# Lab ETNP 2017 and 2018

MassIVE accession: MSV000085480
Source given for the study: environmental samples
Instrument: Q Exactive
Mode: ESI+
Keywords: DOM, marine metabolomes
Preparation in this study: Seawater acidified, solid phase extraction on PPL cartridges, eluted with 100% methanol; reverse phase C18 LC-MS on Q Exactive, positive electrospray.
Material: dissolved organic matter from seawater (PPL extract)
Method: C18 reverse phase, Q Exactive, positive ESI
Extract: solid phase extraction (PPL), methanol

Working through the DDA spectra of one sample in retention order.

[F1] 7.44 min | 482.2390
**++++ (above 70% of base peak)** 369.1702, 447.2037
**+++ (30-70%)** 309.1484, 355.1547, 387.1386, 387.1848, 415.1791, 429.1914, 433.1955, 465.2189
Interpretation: The ion is C24H36NO9+.
Fragment ions: 355.1547 = C21H23O5+; 369.1702 = C22H25O5+; 429.1914 = C24H29O7+ loss of 2 H2O + NH3; 447.2037 = C24H31O8+ loss of H2O + NH3

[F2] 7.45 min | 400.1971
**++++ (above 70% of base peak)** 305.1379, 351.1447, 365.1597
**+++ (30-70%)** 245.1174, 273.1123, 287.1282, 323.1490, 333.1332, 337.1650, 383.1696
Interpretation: C19H30NO8+; most likely C19H26O8 as [M+NH4]+. No structure assigned.
Fragment ions: 273.1123 = C16H17O4+; 287.1282 = C17H19O4+; 305.1379 = C17H21O5+ loss of C2H9NO3; 323.1490 = C17H23O6+ loss of C2H7NO2; 333.1332 = C18H21O6+ loss of CH9NO2; 337.1650 = C18H25O6+ loss of CH5NO2; 351.1447 = C18H23O7+ loss of CH7NO; 365.1597 = C19H25O7+ loss of H2O + NH3; 383.1696 = C19H27O8+ loss of NH3

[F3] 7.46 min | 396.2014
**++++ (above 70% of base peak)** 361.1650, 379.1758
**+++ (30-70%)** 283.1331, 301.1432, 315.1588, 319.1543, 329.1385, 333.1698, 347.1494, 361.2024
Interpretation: C20H30NO7+; most likely C20H26O7 as [M+NH4]+. No structure assigned.
Fragment ions: 283.1331 = C18H19O3+; 301.1432 = C18H21O4+ loss of C2H9NO3; 315.1588 = C19H23O4+ loss of CH7NO3; 319.1543 = C18H23O5+ loss of C2H7NO2; 329.1385 = C19H21O5+ loss of CH9NO2; 333.1698 = C19H25O5+ loss of CH5NO2; 347.1494 = C19H23O6+ loss of CH7NO; 361.1650 = C20H25O6+ loss of H2O + NH3; 379.1758 = C20H27O7+ loss of NH3
